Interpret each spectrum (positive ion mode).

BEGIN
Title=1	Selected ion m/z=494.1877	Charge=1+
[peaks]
m/z 414.340: 0.06
m/z 297.095: 0.07
m/z 279.087: 0.32
m/z 271.082: 0.08 (C12H15O7+)
m/z 261.076: 0.19 (C14H13O5+)
m/z 247.081: 0.17 (C10H15O7+)
m/z 237.076: 0.30 (C12H13O5+)
m/z 213.075: 0.23 (C10H13O5+)
m/z 195.065: 0.07 (C10H11O4+)
m/z 187.060: 0.14 (C8H11O5+)
m/z 171.065: 0.20 (C8H11O4+)
m/z 169.050: 0.13 (C8H9O4+)
m/z 163.059: 0.38 (C6H11O5+)
m/z 153.055: 0.11 (C8H9O3+)
m/z 145.049: 1.00 (C6H9O4+)
m/z 141.856: 0.06
m/z 127.039: 0.91 (C6H7O3+)
m/z 109.029: 0.10 (C6H5O2+)
m/z 103.039: 0.67 (C4H7O3+)
m/z 97.029: 0.18 (C5H5O2+)
m/z 85.029: 0.51 (C4H5O2+)
m/z 69.034: 0.05 (C4H5O+)
END
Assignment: Ion C20H32NO13+, likely [M+NH4]+ of C20H28O13; structure open. Likely class: Saccharolipids. Estimated probability 0.99. Eluted at 3.5 min.

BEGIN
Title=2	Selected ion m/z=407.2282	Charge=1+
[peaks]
m/z 245.175: 0.74 (C13H25O4+)
m/z 227.164: 0.32 (C13H23O3+)
m/z 209.154: 0.17 (C13H21O2+)
m/z 191.143: 0.26 (C13H19O+)
m/z 185.117: 1.00 (C10H17O3+)
m/z 179.143: 0.05 (C12H19O+)
m/z 173.133: 0.14 (C13H17+)
m/z 167.107: 0.61 (C10H15O2+)
m/z 163.148: 0.08 (C12H19+)
m/z 149.096: 0.07 (C10H13O+)
m/z 147.117: 0.04 (C11H15+)
m/z 145.050: 0.08 (C6H9O4+)
m/z 137.096: 0.14 (C9H13O+)
m/z 127.039: 0.16 (C6H7O3+)
m/z 121.102: 0.07 (C9H13+)
m/z 109.101: 0.05 (C8H13+)
m/z 109.029: 0.05 (C6H5O2+)
m/z 107.086: 0.14 (C8H11+)
m/z 99.080: 0.04
m/z 97.029: 0.05 (C5H5O2+)
m/z 85.029: 0.35 (C4H5O2+)
m/z 83.050: 0.04
END
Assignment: Ion C19H35O9+, likely [M+H]+ of C19H34O9; structure open. Estimated probability 0.96. Eluted at 3.5 min.

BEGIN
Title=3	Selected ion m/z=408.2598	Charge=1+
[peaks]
m/z 211.169: 0.09 (C13H23O2+)
m/z 193.158: 0.99 (C13H21O+)
m/z 175.148: 1.00 (C13H19+)
m/z 149.132: 0.03
m/z 137.096: 0.28 (C9H13O+)
m/z 135.117: 0.11 (C10H15+)
m/z 133.101: 0.11 (C10H13+)
m/z 128.858: 0.03
m/z 125.096: 0.20 (C8H13O+)
m/z 123.117: 0.04
m/z 123.081: 0.07 (C8H11O+)
m/z 121.102: 0.09 (C9H13+)
m/z 119.086: 0.12 (C9H11+)
m/z 109.102: 0.12 (C8H13+)
m/z 107.086: 0.06 (C8H11+)
m/z 95.086: 0.12 (C7H11+)
m/z 69.071: 0.13 (C5H9+)
END
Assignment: Ion C19H38NO8+, likely [M+NH4]+ of C19H34O8; structure open. Estimated probability 0.98. Eluted at 3.6 min.

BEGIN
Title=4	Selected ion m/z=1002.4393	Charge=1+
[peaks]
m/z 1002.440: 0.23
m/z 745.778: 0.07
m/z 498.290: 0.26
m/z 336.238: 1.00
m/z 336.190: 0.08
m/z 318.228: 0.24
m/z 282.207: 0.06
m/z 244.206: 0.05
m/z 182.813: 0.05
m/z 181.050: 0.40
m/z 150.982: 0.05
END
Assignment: Not annotated. Eluted at 3.6 min.

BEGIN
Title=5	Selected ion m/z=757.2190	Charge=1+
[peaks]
m/z 611.162: 0.03
m/z 449.108: 0.54 (C21H21O11+)
m/z 431.097: 0.49 (C21H19O10+)
m/z 413.086: 0.28 (C21H17O9+)
m/z 395.076: 0.24 (C21H15O8+)
m/z 383.076: 0.27 (C20H15O8+)
m/z 377.064: 0.05 (C21H13O7+)
m/z 365.066: 0.04 (C20H13O7+)
m/z 353.065: 0.43 (C19H13O7+)
m/z 329.065: 1.00 (C17H13O7+)
m/z 311.055: 0.05 (C17H11O6+)
m/z 299.055: 0.32 (C16H11O6+)
m/z 129.055: 0.11 (C6H9O3+)
m/z 85.029: 0.31 (C4H5O2+)
m/z 71.050: 0.19 (C4H7O+)
END
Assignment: Composition C33H41O20+; not identified further. Estimated probability 1.00. Eluted at 3.6 min.

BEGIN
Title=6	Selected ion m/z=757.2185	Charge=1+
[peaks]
m/z 615.993: 0.05
m/z 449.108: 0.57 (C21H21O11+)
m/z 431.098: 0.56 (C21H19O10+)
m/z 413.086: 0.33 (C21H17O9+)
m/z 395.077: 0.27 (C21H15O8+)
m/z 383.078: 0.25 (C20H15O8+)
m/z 377.067: 0.07 (C21H13O7+)
m/z 353.066: 0.38 (C19H13O7+)
m/z 329.065: 1.00 (C17H13O7+)
m/z 299.055: 0.28 (C16H11O6+)
m/z 198.034: 0.04
m/z 129.055: 0.18 (C6H9O3+)
m/z 120.964: 0.04
m/z 85.029: 0.35 (C4H5O2+)
m/z 71.050: 0.26 (C4H7O+)
m/z 56.966: 0.03
END
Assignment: Composition C33H41O20+; not identified further. Estimated probability 1.00. Eluted at 3.6 min.

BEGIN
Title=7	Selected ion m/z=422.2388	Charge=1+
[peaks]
m/z 243.158: 0.46 (C13H23O4+)
m/z 225.148: 0.53 (C13H21O3+)
m/z 207.138: 1.00 (C13H19O2+)
m/z 189.127: 0.52 (C13H17O+)
m/z 181.121: 0.21 (C11H17O2+)
m/z 179.143: 0.77 (C12H19O+)
m/z 165.128: 0.38 (C11H17O+)
m/z 163.112: 0.20 (C11H15O+)
m/z 161.133: 0.73 (C12H17+)
m/z 151.112: 0.20 (C10H15O+)
m/z 149.096: 0.26 (C10H13O+)
m/z 147.117: 0.26 (C11H15+)
m/z 145.049: 0.13 (C6H9O4+)
m/z 137.096: 0.20 (C9H13O+)
m/z 123.081: 0.75 (C8H11O+)
m/z 121.101: 0.49 (C9H13+)
m/z 109.102: 0.30 (C8H13+)
m/z 109.065: 0.14 (C7H9O+)
m/z 107.086: 0.19 (C8H11+)
m/z 97.065: 0.11 (C6H9O+)
m/z 95.086: 0.12 (C7H11+)
m/z 85.029: 0.25 (C4H5O2+)
END
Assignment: Ion C19H36NO9+, likely [M+NH4]+ of C19H32O9; structure open. Estimated probability 0.98. Eluted at 3.7 min.

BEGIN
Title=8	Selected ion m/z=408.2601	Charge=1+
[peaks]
m/z 211.169: 0.07 (C13H23O2+)
m/z 193.159: 1.00 (C13H21O+)
m/z 175.148: 0.90 (C13H19+)
m/z 165.164: 0.12 (C12H21+)
m/z 151.148: 0.04 (C11H19+)
m/z 151.112: 0.03
m/z 149.133: 0.42 (C11H17+)
m/z 139.112: 0.08 (C9H15O+)
m/z 137.132: 0.06 (C10H17+)
m/z 137.096: 0.12 (C9H13O+)
m/z 135.117: 0.24 (C10H15+)
m/z 133.101: 0.15 (C10H13+)
m/z 123.117: 0.08 (C9H15+)
m/z 123.081: 0.05 (C8H11O+)
m/z 121.101: 0.41 (C9H13+)
m/z 119.086: 0.15 (C9H11+)
m/z 109.102: 0.30 (C8H13+)
m/z 109.065: 0.04 (C7H9O+)
m/z 107.086: 0.10 (C8H11+)
m/z 95.086: 0.10 (C7H11+)
m/z 69.071: 0.05 (C5H9+)
END
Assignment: Ion C19H38NO8+, likely [M+NH4]+ of C19H34O8; structure open. Estimated probability 0.98. Eluted at 3.7 min.

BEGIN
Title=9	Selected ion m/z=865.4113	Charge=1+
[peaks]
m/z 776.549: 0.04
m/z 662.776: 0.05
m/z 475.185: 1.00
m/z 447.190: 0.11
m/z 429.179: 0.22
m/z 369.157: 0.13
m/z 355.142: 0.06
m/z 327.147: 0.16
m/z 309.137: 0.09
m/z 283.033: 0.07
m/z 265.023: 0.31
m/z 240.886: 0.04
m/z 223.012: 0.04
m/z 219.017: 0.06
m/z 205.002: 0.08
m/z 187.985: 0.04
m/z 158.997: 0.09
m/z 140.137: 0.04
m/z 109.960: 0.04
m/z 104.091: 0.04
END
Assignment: No confident match or formula. Eluted at 3.7 min.

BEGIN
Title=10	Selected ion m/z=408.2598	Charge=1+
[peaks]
m/z 264.254: 0.04
m/z 248.108: 0.05
m/z 228.102: 0.12
m/z 193.159: 1.00 (C13H21O+)
m/z 175.148: 0.90 (C13H19+)
m/z 165.164: 0.09 (C12H21+)
m/z 154.101: 0.04
m/z 151.150: 0.05
m/z 151.113: 0.06 (C10H15O+)
m/z 149.133: 0.41 (C11H17+)
m/z 137.096: 0.11 (C9H13O+)
m/z 135.117: 0.19 (C10H15+)
m/z 133.101: 0.16 (C10H13+)
m/z 123.116: 0.07 (C9H15+)
m/z 123.081: 0.09 (C8H11O+)
m/z 121.101: 0.44 (C9H13+)
m/z 119.086: 0.18 (C9H11+)
m/z 109.101: 0.37 (C8H13+)
m/z 109.065: 0.05 (C7H9O+)
m/z 107.086: 0.14 (C8H11+)
m/z 95.086: 0.09 (C7H11+)
m/z 55.025: 0.04
END
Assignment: Ion C19H38NO8+, likely [M+NH4]+ of C19H34O8; structure open. Estimated probability 0.96. Eluted at 3.7 min.

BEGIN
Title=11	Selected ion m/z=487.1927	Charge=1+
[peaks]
m/z 325.139: 1.00 (C15H21N2O6+)
m/z 307.129: 0.54 (C15H19N2O5+)
m/z 289.118: 0.04 (C15H17N2O4+)
m/z 191.081: 0.53 (C10H11N2O2+)
m/z 81.034: 0.06 (C5H5O+)
END
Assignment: Composition C21H31N2O11+; not identified further. Estimated probability 0.94. Eluted at 3.7 min.

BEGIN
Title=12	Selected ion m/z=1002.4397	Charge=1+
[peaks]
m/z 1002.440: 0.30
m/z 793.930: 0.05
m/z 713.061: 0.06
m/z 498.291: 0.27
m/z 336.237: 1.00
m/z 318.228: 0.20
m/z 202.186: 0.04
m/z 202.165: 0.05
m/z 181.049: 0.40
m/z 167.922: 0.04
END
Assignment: Unknown. Eluted at 3.7 min.

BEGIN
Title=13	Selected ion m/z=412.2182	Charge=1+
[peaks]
m/z 273.096: 0.04
m/z 255.086: 0.06
m/z 164.092: 0.09 (C6H14NO4+)
m/z 163.061: 0.05 (C6H11O5+)
m/z 147.065: 0.38 (C6H11O4+)
m/z 145.050: 0.13 (C6H9O4+)
m/z 129.055: 0.79 (C6H9O3+)
m/z 127.039: 0.07 (C6H7O3+)
m/z 111.044: 0.06 (C6H7O2+)
m/z 97.029: 0.03
m/z 85.029: 1.00 (C4H5O2+)
m/z 83.050: 0.09 (C5H7O+)
m/z 75.045: 0.05 (C3H7O2+)
m/z 71.050: 0.36 (C4H7O+)
m/z 69.070: 0.12 (C5H9+)
END
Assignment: Ion C17H34NO10+, likely [M+NH4]+ of C17H30O10; structure open. Estimated probability 0.99. Eluted at 3.7 min.
Structure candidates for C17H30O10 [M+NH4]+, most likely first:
- 0.11 C=C(C)CCOC1OC(COC2OC(C)C(O)C(O)C2O)C(O)C(O)C1O (in silico)
- 0.06 C=CC(C)(C)OC1OC(COC2OC(C)C(O)C(O)C2O)C(O)C(O)C1O
- 0.04 C=C(C)CCOC1OC(CO)C(O)C(O)C1OC1OC(C)C(O)C(O)C1O (in silico)
- 0.79 something else

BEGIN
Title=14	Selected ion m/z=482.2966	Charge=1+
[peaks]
m/z 482.296: 0.63 (C22H44NO10+ precursor)
m/z 464.286: 0.06 (C22H42NO9+ loss of H2O)
m/z 320.243: 1.00 (C16H34NO5+)
m/z 302.232: 0.31 (C16H32NO4+)
m/z 284.222: 0.09 (C16H30NO3+)
m/z 266.211: 0.05
m/z 132.066: 0.07 (C5H10NO3+)
m/z 127.039: 0.03
m/z 85.029: 0.07 (C4H5O2+)
END
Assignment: Composition C22H44NO10+; not identified further. Estimated probability 1.00. Eluted at 3.8 min.

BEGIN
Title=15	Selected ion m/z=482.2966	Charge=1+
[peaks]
m/z 482.296: 0.67 (C22H44NO10+ precursor)
m/z 464.287: 0.07 (C22H42NO9+ loss of H2O)
m/z 362.253: 0.03
m/z 320.243: 1.00 (C16H34NO5+)
m/z 302.232: 0.32 (C16H32NO4+)
m/z 284.222: 0.11 (C16H30NO3+)
m/z 266.211: 0.05
m/z 242.211: 0.03
m/z 236.201: 0.03
m/z 132.066: 0.06 (C5H10NO3+)
m/z 85.029: 0.07 (C4H5O2+)
END
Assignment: Composition C22H44NO10+; not identified further. Estimated probability 1.00. Eluted at 3.9 min.

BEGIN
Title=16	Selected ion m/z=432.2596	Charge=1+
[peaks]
m/z 225.149: 0.08 (C13H21O3+)
m/z 207.138: 1.00 (C13H19O2+)
m/z 189.127: 0.15 (C13H17O+)
m/z 179.143: 0.03
m/z 165.127: 0.06 (C11H17O+)
m/z 163.112: 0.10 (C11H15O+)
m/z 161.133: 0.10 (C12H17+)
m/z 149.096: 0.20 (C10H13O+)
m/z 147.117: 0.03
m/z 137.096: 0.10 (C9H13O+)
m/z 135.117: 0.08 (C10H15+)
m/z 123.081: 0.12 (C8H11O+)
m/z 119.086: 0.03
m/z 113.060: 0.10 (C6H9O2+)
m/z 107.086: 0.03
m/z 95.086: 0.14 (C7H11+)
END
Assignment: Ion C21H38NO8+, likely [M+NH4]+ of C21H34O8; structure open. Estimated probability 0.95. Eluted at 3.9 min.

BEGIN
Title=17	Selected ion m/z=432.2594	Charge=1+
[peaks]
m/z 331.816: 0.05
m/z 296.891: 0.06
m/z 279.224: 0.06
m/z 235.095: 0.06 (C13H15O4+)
m/z 207.138: 1.00 (C13H19O2+)
m/z 189.128: 0.10 (C13H17O+)
m/z 163.112: 0.07 (C11H15O+)
m/z 161.132: 0.05 (C12H17+)
m/z 149.096: 0.12 (C10H13O+)
m/z 137.096: 0.09 (C9H13O+)
m/z 123.080: 0.08 (C8H11O+)
m/z 95.086: 0.08 (C7H11+)
m/z 84.961: 0.05
m/z 65.956: 0.04
END
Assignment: Ion C21H38NO8+, likely [M+NH4]+ of C21H34O8; structure open. Estimated probability 0.90. Eluted at 4.0 min.

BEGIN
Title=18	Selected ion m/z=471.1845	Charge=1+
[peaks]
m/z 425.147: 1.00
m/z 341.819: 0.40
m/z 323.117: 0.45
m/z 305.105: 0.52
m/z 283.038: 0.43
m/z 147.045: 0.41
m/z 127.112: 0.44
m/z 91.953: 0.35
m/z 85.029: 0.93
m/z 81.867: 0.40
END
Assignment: Unknown. Eluted at 4.0 min.

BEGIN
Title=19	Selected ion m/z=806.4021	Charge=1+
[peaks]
m/z 806.402: 0.15 (C34H64NO20+ precursor)
m/z 482.296: 0.14 (C22H44NO10+)
m/z 320.243: 1.00 (C16H34NO5+)
m/z 302.232: 0.17 (C16H32NO4+)
m/z 284.221: 0.05 (C16H30NO3+)
m/z 145.049: 0.07 (C6H9O4+)
m/z 127.039: 0.06 (C6H7O3+)
m/z 85.029: 0.11 (C4H5O2+)
END
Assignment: Ion C34H64NO20+, likely [M+H]+ of C34H63NO20; structure open. Estimated probability 0.96. Eluted at 4.0 min.

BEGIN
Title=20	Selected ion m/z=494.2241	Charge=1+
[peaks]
m/z 463.072: 0.04
m/z 381.760: 0.04
m/z 169.050: 0.06 (C8H9O4+)
m/z 153.091: 0.04
m/z 147.065: 0.04 (C6H11O4+)
m/z 145.049: 0.25 (C6H9O4+)
m/z 135.080: 1.00 (C9H11O+)
m/z 129.055: 0.11 (C6H9O3+)
m/z 127.039: 0.12 (C6H7O3+)
m/z 113.912: 0.04
m/z 112.957: 0.04
m/z 97.029: 0.07 (C5H5O2+)
m/z 93.912: 0.04
m/z 85.029: 0.44 (C4H5O2+)
m/z 71.050: 0.11 (C4H7O+)
END
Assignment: Ion C21H36NO12+, likely [M+NH4]+ of C21H32O12; structure open. Likely class: Organooxygen compounds. Estimated probability 0.96. Eluted at 4.0 min.
Structure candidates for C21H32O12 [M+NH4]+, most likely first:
- 0.09 COc1ccc(CCOC2OC(COC3OC(CO)C(O)C(O)C3O)C(O)C(O)C2O)cc1 (in silico)
- 0.04 COc1ccc(CCOC2OC(CO)C(O)C(OC3OC(CO)C(O)C(O)C3O)C2O)cc1 (in silico)
- 0.87 something else

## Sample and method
Organism: Albuca bracteata
Instrument: Orbitrap Fusion
Setting: botanical garden, adult live plants
Material: leaf
Project: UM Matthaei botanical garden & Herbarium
